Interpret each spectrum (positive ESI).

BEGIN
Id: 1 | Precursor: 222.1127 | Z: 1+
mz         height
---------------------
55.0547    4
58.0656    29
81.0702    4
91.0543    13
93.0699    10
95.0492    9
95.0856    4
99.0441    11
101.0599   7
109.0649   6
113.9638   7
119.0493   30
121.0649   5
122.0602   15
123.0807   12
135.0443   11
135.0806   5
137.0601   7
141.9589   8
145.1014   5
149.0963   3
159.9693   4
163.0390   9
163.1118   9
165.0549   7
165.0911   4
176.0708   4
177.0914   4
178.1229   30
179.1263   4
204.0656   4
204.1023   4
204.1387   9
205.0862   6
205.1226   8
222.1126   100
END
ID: Ion formula C12H16NO3+; adduct and structure open. (p = 0.98). RT = 2.6 min.
Peak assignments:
222.1126 precursor
205.0862 C12H13O3+ loss of NH3
204.1023 C12H14NO2+ loss of H2O
178.1229 C11H16NO+ loss of CO2
177.0914 C11H13O2+ loss of CH3NO
176.0708 C10H10NO2+ loss of C2H6O
165.0911 C10H13O2+ loss of C2H3NO
165.0549 C9H9O3+ loss of C3H7N
163.1118 C11H15O+ loss of CHNO2
163.0390 C9H7O3+ loss of C3H9N
149.0963 C10H13O+ loss of C2H3NO2
145.1014 C11H13+ loss of CH3NO3
137.0601 C8H9O2+ loss of C4H7NO
135.0806 C9H11O+ loss of C3H5NO2
135.0443 C8H7O2+ loss of C4H9NO
123.0807 C8H11O+ loss of C4H5NO2
122.0602 C7H8NO+
121.0649 C8H9O+
119.0493 C8H7O+
109.0649 C7H9O+
101.0599 C5H9O2+
99.0441 C5H7O2+
95.0856 C7H11+
95.0492 C6H7O+
93.0699 C7H9+
91.0543 C7H7+
81.0702 C6H9+
58.0656 C3H8N+
55.0547 C4H7+

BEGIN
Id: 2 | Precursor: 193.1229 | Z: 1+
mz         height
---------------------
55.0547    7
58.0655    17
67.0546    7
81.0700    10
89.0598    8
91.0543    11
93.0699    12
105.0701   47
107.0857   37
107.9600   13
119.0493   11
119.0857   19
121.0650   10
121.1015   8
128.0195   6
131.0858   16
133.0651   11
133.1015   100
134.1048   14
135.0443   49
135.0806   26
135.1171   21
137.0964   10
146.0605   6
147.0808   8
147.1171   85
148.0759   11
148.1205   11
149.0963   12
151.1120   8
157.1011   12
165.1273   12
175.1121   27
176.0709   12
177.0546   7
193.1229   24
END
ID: Ion formula C12H17O2+; adduct and structure open. (p = 1.00). RT = 2.6 min.
Peak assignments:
193.1229 precursor
175.1121 C12H15O+ loss of H2O
165.1273 C11H17O+ loss of CO
157.1011 C12H13+ loss of 2 H2O
151.1120 C10H15O+ loss of C2H2O
149.0963 C10H13O+ loss of C2H4O
147.1171 C11H15+ loss of CH2O2
147.0808 C10H11O+ loss of C2H6O
137.0964 C9H13O+ loss of C3H4O
135.1171 C10H15+ loss of C2H2O2
135.0806 C9H11O+ loss of C3H6O
135.0443 C8H7O2+ loss of C4H10
133.1015 C10H13+ loss of C2H4O2
133.0651 C9H9O+ loss of C3H8O
131.0858 C10H11+ loss of C2H6O2
121.1015 C9H13+ loss of C3H4O2
121.0650 C8H9O+ loss of C4H8O
119.0857 C9H11+ loss of C3H6O2
119.0493 C8H7O+ loss of C4H10O
107.0857 C8H11+ loss of C4H6O2
105.0701 C8H9+ loss of C4H8O2
93.0699 C7H9+
91.0543 C7H7+
81.0700 C6H9+
67.0546 C5H7+
55.0547 C4H7+

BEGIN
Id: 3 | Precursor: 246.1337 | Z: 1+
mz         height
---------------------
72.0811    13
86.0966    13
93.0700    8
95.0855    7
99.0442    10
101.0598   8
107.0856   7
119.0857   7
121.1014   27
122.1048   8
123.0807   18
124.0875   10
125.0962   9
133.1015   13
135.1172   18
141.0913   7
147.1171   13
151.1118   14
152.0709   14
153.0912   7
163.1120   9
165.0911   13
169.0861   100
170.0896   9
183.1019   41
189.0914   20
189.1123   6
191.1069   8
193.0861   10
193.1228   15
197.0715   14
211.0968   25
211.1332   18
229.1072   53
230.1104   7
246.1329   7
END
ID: Ion C11H20NO5+, likely [M+NH4]+ of C11H16O5; structure open. (p = 0.98). RT = 2.6 min.
Peak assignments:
246.1329 precursor
229.1072 C11H17O5+ loss of NH3
211.0968 C11H15O4+ loss of H2O + NH3
193.0861 C11H13O3+ loss of 2 H2O + NH3
189.1123 C9H17O4+ loss of C2H3NO
183.1019 C10H15O3+ loss of CH5NO2
169.0861 C9H13O3+ loss of C2H7NO2
165.0911 C10H13O2+ loss of CH7NO3
153.0912 C9H13O2+ loss of C2H7NO3
152.0709 C8H10NO2+ loss of C3H10O3
151.1118 C10H15O+ loss of CH5NO4
141.0913 C8H13O2+
135.1172 C10H15+
133.1015 C10H13+
125.0962 C8H13O+
123.0807 C8H11O+
121.1014 C9H13+
119.0857 C9H11+
107.0856 C8H11+
101.0598 C5H9O2+
99.0442 C5H7O2+
95.0855 C7H11+
93.0700 C7H9+

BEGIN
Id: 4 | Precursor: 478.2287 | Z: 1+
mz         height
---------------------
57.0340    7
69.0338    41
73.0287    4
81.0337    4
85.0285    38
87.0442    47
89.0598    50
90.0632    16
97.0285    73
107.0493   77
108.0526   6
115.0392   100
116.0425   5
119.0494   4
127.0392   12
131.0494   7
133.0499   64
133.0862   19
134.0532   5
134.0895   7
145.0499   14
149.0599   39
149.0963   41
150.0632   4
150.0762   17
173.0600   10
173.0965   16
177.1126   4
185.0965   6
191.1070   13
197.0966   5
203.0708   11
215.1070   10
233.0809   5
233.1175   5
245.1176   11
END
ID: [M+NH4]+ of C21H32O11; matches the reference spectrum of C(OC1OCC(O)(CO)C1O)C1OC(OC(C)CCc2ccc(O)cc2)C(O)C(O)C1O. No standard was run, so an isomer is possible. Class: Lipids and lipid-like molecules / Fatty Acyls. RT = 2.6 min.
Peak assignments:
245.1176 C15H17O3+
233.1175 C14H17O3+
233.0809 C13H13O4+
215.1070 C14H15O2+
203.0708 C12H11O3+
197.0966 C14H13O+
191.1070 C12H15O2+
185.0965 C13H13O+
173.0965 C12H13O+
173.0600 C11H9O2+
150.0762 C5H12NO4+
149.0963 C10H13O+
149.0599 C9H9O2+
145.0499 C6H9O4+
133.0499 C5H9O4+
131.0494 C9H7O+
127.0392 C6H7O3+
119.0494 C8H7O+
115.0392 C5H7O3+
107.0493 C7H7O+
97.0285 C5H5O2+
87.0442 C4H7O2+
85.0285 C4H5O2+
81.0337 C5H5O+
73.0287 C3H5O2+
69.0338 C4H5O+
57.0340 C3H5O+

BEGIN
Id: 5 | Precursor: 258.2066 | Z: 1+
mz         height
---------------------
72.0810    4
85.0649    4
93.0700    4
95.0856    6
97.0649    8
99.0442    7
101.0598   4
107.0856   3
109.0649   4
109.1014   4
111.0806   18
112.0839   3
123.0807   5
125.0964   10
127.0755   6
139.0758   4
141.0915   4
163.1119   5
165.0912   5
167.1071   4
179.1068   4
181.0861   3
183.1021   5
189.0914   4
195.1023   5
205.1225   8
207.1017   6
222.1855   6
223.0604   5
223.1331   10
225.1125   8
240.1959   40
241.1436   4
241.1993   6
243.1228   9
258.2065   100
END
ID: Ion C14H28NO3+, likely [M+H]+ of C14H27NO3; structure open. (p = 0.90). RT = 2.6 min.
Candidates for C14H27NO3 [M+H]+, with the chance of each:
0.12 CC1NC(CCCCCCCC(=O)O)CCC1O
0.88 none of these
Peak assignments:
258.2065 precursor
240.1959 C14H26NO2+ loss of H2O
222.1855 C14H24NO+ loss of 2 H2O
163.1119 C11H15O+ loss of C3H13NO2
141.0915 C8H13O2+
139.0758 C8H11O2+
127.0755 C7H11O2+
125.0964 C8H13O+
123.0807 C8H11O+
111.0806 C7H11O+
109.1014 C8H13+
109.0649 C7H9O+
107.0856 C8H11+
101.0598 C5H9O2+
99.0442 C5H7O2+
97.0649 C6H9O+
95.0856 C7H11+
93.0700 C7H9+
85.0649 C5H9O+
72.0810 C4H10N+

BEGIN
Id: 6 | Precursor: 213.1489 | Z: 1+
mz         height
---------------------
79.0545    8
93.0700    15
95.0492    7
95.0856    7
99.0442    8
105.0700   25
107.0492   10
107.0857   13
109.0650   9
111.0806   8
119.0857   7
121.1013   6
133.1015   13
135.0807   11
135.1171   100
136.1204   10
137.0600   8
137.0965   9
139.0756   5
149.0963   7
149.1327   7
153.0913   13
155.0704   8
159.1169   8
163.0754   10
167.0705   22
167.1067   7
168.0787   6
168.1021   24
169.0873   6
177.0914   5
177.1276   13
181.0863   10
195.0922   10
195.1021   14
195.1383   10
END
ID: Ion C12H21O3+, likely [M+H]+ of C12H20O3; structure open. (p = 0.95). RT = 2.6 min.
Peak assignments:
195.1383 C12H19O2+ loss of H2O
177.1276 C12H17O+ loss of 2 H2O
167.1067 C10H15O2+ loss of C2H6O
159.1169 C12H15+ loss of 3 H2O
155.0704 C8H11O3+ loss of C4H10
153.0913 C9H13O2+ loss of C3H8O
149.1327 C11H17+ loss of CH2O2 + H2O
149.0963 C10H13O+ loss of C2H8O2
139.0756 C8H11O2+ loss of C4H10O
137.0965 C9H13O+ loss of C3H8O2
135.1171 C10H15+ loss of C2H6O3
135.0807 C9H11O+ loss of C3H10O2
133.1015 C10H13+ loss of C2H8O3
121.1013 C9H13+ loss of C3H8O3
119.0857 C9H11+ loss of C3H10O3
111.0806 C7H11O+
109.0650 C7H9O+
107.0857 C8H11+
107.0492 C7H7O+
105.0700 C8H9+
99.0442 C5H7O2+
95.0856 C7H11+
95.0492 C6H7O+
93.0700 C7H9+
79.0545 C6H7+

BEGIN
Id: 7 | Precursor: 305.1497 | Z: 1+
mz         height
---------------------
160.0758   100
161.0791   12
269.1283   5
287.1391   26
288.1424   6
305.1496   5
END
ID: Ion C16H21N2O4+, likely [M+H]+ of C16H20N2O4; structure open. Likely class: Indoles and derivatives. (p = 1.00). RT = 2.6 min.
Candidates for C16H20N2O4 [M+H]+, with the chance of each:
0.20 O=C(O)CCCCC(=O)NCCc1c[nH]c2ccc(O)cc12 (in silico)
0.80 none of these
Peak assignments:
305.1496 precursor
287.1391 C16H19N2O3+ loss of H2O
269.1283 C16H17N2O2+ loss of 2 H2O
160.0758 C10H10NO+

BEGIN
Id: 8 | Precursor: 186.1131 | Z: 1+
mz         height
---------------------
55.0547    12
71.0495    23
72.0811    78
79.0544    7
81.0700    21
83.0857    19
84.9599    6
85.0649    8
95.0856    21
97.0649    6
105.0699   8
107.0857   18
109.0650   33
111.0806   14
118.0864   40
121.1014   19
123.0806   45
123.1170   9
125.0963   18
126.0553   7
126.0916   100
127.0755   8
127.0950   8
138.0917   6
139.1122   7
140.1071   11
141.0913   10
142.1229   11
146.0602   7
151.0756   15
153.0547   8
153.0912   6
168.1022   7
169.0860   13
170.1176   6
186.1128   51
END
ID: Ion C9H16NO3+, likely [M+H]+ of C9H15NO3; structure open. (p = 0.82). RT = 2.7 min.
Peak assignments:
186.1128 precursor
169.0860 C9H13O3+ loss of NH3
168.1022 C9H14NO2+ loss of H2O
151.0756 C9H11O2+ loss of H2O + NH3
142.1229 C8H16NO+ loss of CO2
141.0913 C8H13O2+ loss of CH3NO
140.1071 C8H14NO+ loss of CH2O2
138.0917 C8H12NO+ loss of CH4O2
127.0755 C7H11O2+ loss of C2H5NO
126.0916 C7H12NO+ loss of C2H4O2
126.0553 C6H8NO2+ loss of C3H8O
125.0963 C8H13O+ loss of CH3NO2
123.0806 C8H11O+ loss of CH5NO2
118.0864 C5H12NO2+ loss of C4H4O
111.0806 C7H11O+ loss of C2H5NO2
109.0650 C7H9O+ loss of C2H7NO2
107.0857 C8H11+ loss of CH5NO3
105.0699 C8H9+ loss of CH7NO3
97.0649 C6H9O+ loss of C3H7NO2
95.0856 C7H11+ loss of C2H5NO3
85.0649 C5H9O+
83.0857 C6H11+
81.0700 C6H9+
79.0544 C6H7+
72.0811 C4H10N+
71.0495 C4H7O+
55.0547 C4H7+

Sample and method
Organism: Homo sapiens
Acquired on: Q Exactive
Study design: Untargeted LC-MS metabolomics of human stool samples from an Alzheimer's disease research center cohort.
Run details: material: stool
Data set: U19 Stanford ADRC Samples
Keywords: metabolomics, stool samples
